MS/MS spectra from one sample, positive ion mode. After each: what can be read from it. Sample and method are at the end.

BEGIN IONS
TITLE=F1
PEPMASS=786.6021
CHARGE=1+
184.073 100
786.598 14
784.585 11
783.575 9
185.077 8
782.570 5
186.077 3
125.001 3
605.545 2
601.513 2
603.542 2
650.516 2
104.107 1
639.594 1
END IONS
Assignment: [M+H]+ of PC 36:2, C44H84NO8P (rule-based lipid annotation). RT = 10.4 min.
Annotated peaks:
- 786.598: C44H85NO8P+ (precursor)
- 184.073: C5H15NO4P+

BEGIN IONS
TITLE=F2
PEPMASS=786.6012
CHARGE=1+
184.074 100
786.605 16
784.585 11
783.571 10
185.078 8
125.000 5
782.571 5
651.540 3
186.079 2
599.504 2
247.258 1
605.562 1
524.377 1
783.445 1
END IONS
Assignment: PC 36:2, C44H84NO8P, [M+H]+; phosphatidylcholine by its class-specific fragments. RT = 11.0 min.
Annotated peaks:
- 786.605: C44H85NO8P+ (precursor)
- 184.074: C5H15NO4P+
- 125.000: C2H6O4P+

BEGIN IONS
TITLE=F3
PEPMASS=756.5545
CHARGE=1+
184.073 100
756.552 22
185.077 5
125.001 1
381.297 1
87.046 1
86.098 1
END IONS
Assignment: Level 3: PC 34:3 | C42H78NO8P | [M+H]+. Sum composition; the individual chains are not resolved. RT = 10.7 min.
Annotated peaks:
- 756.552: C42H79NO8P+ (precursor)
- 184.073: C5H15NO4P+

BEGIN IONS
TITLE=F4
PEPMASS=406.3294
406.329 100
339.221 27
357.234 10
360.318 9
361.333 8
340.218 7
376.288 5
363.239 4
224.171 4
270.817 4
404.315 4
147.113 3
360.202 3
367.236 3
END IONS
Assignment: Unknown. RT = 10.3 min

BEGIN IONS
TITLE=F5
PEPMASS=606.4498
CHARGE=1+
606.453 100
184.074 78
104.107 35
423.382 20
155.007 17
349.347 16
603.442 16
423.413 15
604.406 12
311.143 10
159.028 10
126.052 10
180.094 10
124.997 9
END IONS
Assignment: lysophosphatidylcholine; LPC 24:1; C32H64NO7P; [M+H]+. RT = 10.5 min.
Annotated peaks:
- 606.453: C32H65NO7P+ (precursor)
- 423.382: C27H51O3+
- 349.347: C24H45O+
- 184.074: C5H15NO4P+
- 104.107: C5H14NO+

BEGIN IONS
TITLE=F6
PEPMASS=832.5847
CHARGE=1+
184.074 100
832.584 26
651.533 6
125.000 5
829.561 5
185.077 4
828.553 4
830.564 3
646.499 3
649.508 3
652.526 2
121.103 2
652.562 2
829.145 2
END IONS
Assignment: phosphatidylcholine; PC 40:7; C48H82NO8P; [M+H]+. RT = 10.9 min.
Annotated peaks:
- 832.584: C48H83NO8P+ (precursor)
- 184.074: C5H15NO4P+
- 125.000: C2H6O4P+

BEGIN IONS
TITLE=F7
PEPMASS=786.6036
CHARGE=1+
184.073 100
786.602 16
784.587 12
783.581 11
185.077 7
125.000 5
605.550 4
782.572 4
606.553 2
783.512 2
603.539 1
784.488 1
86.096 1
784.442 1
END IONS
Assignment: Lipid: PC 36:2 (C44H84NO8P, [M+H]+). Sum composition; the individual chains are not resolved. RT = 10.8 min.
Annotated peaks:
- 786.602: C44H85NO8P+ (precursor)
- 605.550: C39H73O4+
- 184.073: C5H15NO4P+
- 125.000: C2H6O4P+

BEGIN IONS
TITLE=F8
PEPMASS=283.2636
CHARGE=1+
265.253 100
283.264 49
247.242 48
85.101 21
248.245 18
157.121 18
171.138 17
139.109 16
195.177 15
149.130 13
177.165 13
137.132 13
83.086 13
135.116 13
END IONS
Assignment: The ion is C18H35O2+. Estimated probability 1.00. RT = 10.3 min.
Annotated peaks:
- 283.264: C18H35O2+ (precursor)
- 265.253: C18H33O+ loss of H2O
- 247.242: C18H31+ loss of 2 H2O
- 171.138: C10H19O2+
- 137.132: C10H17+
- 135.116: C10H15+
- 85.101: C6H13+
- 83.086: C6H11+

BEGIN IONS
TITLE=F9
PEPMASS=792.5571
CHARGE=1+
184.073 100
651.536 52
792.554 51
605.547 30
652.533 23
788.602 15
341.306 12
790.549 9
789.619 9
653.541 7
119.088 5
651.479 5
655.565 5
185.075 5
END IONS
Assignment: The ion is C45H79NO8P+. Estimated probability 0.97. RT = 10.8 min.
Annotated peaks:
- 655.565: C43H75O4+
- 651.536: C43H71O4+
- 341.306: C21H41O3+
- 184.073: C5H15NO4P+

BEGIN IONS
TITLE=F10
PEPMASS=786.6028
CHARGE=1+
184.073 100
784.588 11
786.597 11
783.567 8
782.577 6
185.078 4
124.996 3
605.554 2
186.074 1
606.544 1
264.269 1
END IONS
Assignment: Lipid: PC 36:2 (C44H84NO8P, [M+H]+). RT = 10.7 min.
Annotated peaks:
- 786.597: C44H85NO8P+ (precursor)
- 184.073: C5H15NO4P+

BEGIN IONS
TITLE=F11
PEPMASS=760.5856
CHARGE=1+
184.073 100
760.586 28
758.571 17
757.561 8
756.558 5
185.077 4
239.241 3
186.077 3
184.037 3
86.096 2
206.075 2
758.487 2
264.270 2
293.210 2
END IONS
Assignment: Fragments are those of a phosphatidylcholine. Mass fits PC 34:1, C42H82NO8P, as [M+H]+. Only the total of carbons and double bonds is known. RT = 10.1 min.
Annotated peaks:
- 760.586: C42H83NO8P+ (precursor)
- 184.073: C5H15NO4P+

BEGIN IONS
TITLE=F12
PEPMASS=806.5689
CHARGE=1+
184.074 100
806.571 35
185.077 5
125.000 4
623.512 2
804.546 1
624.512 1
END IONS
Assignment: [M+H]+ of PC 38:6, C46H80NO8P (rule-based lipid annotation). Only the total of carbons and double bonds is known. RT = 10.8 min.
Annotated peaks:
- 806.571: C46H81NO8P+ (precursor)
- 184.074: C5H15NO4P+
- 125.000: C2H6O4P+

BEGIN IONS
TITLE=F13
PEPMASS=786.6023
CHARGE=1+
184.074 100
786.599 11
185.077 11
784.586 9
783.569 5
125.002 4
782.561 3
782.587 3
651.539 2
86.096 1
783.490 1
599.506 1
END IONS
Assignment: phosphatidylcholine; PC 36:2; C44H84NO8P; [M+H]+. Sum composition; the individual chains are not resolved. RT = 11.0 min.
Annotated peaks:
- 786.599: C44H85NO8P+ (precursor)
- 184.074: C5H15NO4P+

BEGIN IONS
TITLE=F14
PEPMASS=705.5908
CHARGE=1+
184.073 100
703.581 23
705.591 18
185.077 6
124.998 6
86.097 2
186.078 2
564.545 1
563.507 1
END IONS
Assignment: Level 3: SM 34:0;O2 | C39H81N2O6P | [M+H]+. Sum composition; the individual chains are not resolved. RT = 10.8 min.
Annotated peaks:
- 705.591: C39H82N2O6P+ (precursor)
- 184.073: C5H15NO4P+
- 124.998: C4HN2O3+

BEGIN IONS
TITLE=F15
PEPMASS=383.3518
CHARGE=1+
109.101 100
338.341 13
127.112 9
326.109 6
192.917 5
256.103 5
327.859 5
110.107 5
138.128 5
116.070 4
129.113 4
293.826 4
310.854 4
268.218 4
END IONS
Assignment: The ion is C24H47O3+. Estimated probability 0.97. RT = 10.4 min.
Annotated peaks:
- 127.112: C8H15O+
- 109.101: C8H13+

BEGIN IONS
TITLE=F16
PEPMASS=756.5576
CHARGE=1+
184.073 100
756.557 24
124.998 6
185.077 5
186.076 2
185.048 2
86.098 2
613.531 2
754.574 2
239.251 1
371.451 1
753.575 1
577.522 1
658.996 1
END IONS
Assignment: phosphatidylcholine; PC 34:3; C42H78NO8P; [M+H]+. Sum composition; the individual chains are not resolved. RT = 10.6 min.
Annotated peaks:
- 756.557: C42H79NO8P+ (precursor)
- 184.073: C5H15NO4P+

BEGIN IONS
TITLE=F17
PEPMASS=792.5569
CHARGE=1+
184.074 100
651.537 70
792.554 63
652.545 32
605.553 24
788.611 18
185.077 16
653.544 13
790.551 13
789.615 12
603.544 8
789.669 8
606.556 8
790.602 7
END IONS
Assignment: The ion is C45H79NO8P+. Estimated probability 0.97. RT = 10.9 min.
Annotated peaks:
- 792.554: C45H79NO8P+ (precursor)
- 652.545: C39H75NO4P+
- 651.537: C43H71O4+
- 605.553: C39H73O4+
- 184.074: C5H15NO4P+

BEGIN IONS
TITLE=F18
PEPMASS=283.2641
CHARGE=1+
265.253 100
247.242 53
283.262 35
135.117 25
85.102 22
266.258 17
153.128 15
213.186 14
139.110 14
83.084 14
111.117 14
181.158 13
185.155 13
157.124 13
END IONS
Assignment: The ion is C18H35O2+. Estimated probability 1.00. RT = 10.2 min.
Annotated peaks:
- 283.262: C18H35O2+ (precursor)
- 265.253: C18H33O+ loss of H2O
- 247.242: C18H31+ loss of 2 H2O
- 213.186: C13H25O2+ loss of C5H10
- 185.155: C11H21O2+ loss of C7H14
- 181.158: C12H21O+
- 153.128: C10H17O+
- 135.117: C10H15+
- 111.117: C8H15+
- 85.102: C6H13+

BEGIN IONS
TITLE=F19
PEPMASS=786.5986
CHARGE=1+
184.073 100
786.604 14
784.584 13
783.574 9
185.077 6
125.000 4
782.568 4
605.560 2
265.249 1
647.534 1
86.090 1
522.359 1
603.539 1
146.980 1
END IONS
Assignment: Level 3: PC 36:2 | C44H84NO8P | [M+H]+. RT = 10.7 min.
Annotated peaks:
- 786.604: C44H85NO8P+ (precursor)
- 184.073: C5H15NO4P+

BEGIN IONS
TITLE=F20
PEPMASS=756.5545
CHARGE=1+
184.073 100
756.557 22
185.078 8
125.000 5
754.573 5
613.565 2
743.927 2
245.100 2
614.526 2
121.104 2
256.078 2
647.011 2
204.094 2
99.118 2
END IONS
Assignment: Fragments are those of a phosphatidylcholine. Mass fits PC 34:3, C42H78NO8P, as [M+H]+. RT = 10.2 min.
Annotated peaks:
- 756.557: C42H79NO8P+ (precursor)
- 184.073: C5H15NO4P+
- 125.000: C2H6O4P+

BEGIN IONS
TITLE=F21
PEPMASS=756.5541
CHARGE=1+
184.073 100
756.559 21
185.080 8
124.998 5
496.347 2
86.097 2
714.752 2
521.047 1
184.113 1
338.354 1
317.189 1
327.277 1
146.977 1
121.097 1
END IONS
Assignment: Level 3: PC 34:3 | C42H78NO8P | [M+H]+. RT = 10.6 min.
Annotated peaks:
- 756.559: C42H79NO8P+ (precursor)
- 184.073: C5H15NO4P+

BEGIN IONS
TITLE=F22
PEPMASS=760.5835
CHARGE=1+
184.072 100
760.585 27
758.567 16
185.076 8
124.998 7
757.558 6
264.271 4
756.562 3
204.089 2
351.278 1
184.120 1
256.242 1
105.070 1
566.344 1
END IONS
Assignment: phosphatidylcholine; PC 34:1; C42H82NO8P; [M+H]+. Only the total of carbons and double bonds is known. RT = 10.0 min.
Annotated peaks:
- 760.585: C42H83NO8P+ (precursor)
- 184.072: C5H15NO4P+

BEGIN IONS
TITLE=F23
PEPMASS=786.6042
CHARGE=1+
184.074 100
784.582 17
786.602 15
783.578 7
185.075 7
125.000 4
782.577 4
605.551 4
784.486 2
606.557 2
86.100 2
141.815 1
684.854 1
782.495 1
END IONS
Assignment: PC 36:2, C44H84NO8P, [M+H]+; phosphatidylcholine by its class-specific fragments. RT = 10.8 min.
Annotated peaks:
- 786.602: C44H85NO8P+ (precursor)
- 184.074: C5H15NO4P+

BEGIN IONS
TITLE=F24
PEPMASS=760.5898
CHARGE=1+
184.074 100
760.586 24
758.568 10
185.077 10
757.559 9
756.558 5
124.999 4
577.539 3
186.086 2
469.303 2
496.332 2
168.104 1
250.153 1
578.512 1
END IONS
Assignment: Fragments are those of a phosphatidylcholine. Mass fits PC 34:1, C42H82NO8P, as [M+H]+. Only the total of carbons and double bonds is known. RT = 10.3 min.
Annotated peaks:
- 760.586: C42H83NO8P+ (precursor)
- 184.074: C5H15NO4P+
- 124.999: C2H6O4P+

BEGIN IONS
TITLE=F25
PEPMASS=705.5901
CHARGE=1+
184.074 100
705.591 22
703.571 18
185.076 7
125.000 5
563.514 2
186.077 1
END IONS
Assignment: SM 34:0;O2, C39H81N2O6P, [M+H]+; sphingomyelin by its class-specific fragments. RT = 10.9 min.
Annotated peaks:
- 705.591: C39H82N2O6P+ (precursor)
- 184.074: C5H15NO4P+
- 125.000: C2H6O4P+

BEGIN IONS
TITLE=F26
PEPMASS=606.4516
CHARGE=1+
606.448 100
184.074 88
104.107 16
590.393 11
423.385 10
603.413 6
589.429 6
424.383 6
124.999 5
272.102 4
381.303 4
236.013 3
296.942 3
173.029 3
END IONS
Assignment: [M+H]+ of LPC 24:1, C32H64NO7P (rule-based lipid annotation). Double-bond position and branching are not determined. RT = 10.4 min.
Annotated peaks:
- 606.448: C32H65NO7P+ (precursor)
- 423.385: C27H51O3+
- 184.074: C5H15NO4P+
- 124.999: C2H6O4P+
- 104.107: C5H14NO+

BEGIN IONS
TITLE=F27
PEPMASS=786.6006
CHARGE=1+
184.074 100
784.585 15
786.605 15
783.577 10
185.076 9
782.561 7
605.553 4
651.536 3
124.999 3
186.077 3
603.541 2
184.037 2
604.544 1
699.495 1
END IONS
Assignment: Fragments are those of a phosphatidylcholine. Mass fits PC 36:2, C44H84NO8P, as [M+H]+. RT = 10.9 min.
Annotated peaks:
- 786.605: C44H85NO8P+ (precursor)
- 184.074: C5H15NO4P+

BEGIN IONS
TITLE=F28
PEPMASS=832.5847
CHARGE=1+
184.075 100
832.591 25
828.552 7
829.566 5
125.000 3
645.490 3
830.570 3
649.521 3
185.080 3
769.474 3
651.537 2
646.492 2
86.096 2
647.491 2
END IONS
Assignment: Level 3: PC 40:7 | C48H82NO8P | [M+H]+. RT = 11.0 min

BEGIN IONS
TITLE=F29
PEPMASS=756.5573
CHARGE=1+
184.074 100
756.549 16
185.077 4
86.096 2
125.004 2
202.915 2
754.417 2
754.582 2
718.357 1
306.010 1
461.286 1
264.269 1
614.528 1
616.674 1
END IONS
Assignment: [M+H]+ of PC 34:3, C42H78NO8P (rule-based lipid annotation). Only the total of carbons and double bonds is known. RT = 10.0 min.
Annotated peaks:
- 756.549: C42H79NO8P+ (precursor)
- 184.074: C5H15NO4P+

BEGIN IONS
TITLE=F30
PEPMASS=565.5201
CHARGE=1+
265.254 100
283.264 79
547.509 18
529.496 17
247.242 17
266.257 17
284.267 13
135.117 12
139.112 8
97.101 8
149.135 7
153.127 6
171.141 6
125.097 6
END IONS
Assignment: The ion is C36H69O4+. Class: Fatty Acyls. Estimated probability 1.00. RT = 10.2 min.
Annotated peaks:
- 547.509: C36H67O3+ loss of H2O
- 529.496: C36H65O2+ loss of 2 H2O
- 283.264: C18H35O2+
- 265.254: C18H33O+
- 247.242: C18H31+
- 153.127: C10H17O+
- 139.112: C9H15O+
- 135.117: C10H15+
- 125.097: C8H13O+
- 97.101: C7H13+

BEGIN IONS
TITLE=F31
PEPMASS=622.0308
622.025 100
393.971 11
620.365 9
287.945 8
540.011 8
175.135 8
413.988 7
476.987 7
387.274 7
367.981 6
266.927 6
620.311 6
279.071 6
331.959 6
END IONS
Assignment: Unassigned. RT = 10.4 min

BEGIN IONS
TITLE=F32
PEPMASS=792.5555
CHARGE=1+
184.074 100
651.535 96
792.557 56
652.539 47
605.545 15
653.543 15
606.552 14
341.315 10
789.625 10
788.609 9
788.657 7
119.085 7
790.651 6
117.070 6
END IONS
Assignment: The ion is C45H79NO8P+. Class: Glycerophospholipids. Estimated probability 0.97. RT = 10.9 min.
Annotated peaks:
- 651.535: C43H71O4+
- 184.074: C5H15NO4P+
- 119.085: C9H11+
- 117.070: C9H9+

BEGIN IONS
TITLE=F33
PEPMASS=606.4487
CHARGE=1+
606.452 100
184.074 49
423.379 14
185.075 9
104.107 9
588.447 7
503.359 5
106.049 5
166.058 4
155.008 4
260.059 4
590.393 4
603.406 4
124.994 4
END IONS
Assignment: Level 3: LPC 24:1 | C32H64NO7P | [M+H]+. The chain is known only by its carbons and double bonds. RT = 10.4 min.
Annotated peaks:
- 606.452: C32H65NO7P+ (precursor)
- 184.074: C5H15NO4P+
- 106.049: C3H8NO3+
- 104.107: C5H14NO+

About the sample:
MS platform: maXis
Run type: pooled QC
Dataset: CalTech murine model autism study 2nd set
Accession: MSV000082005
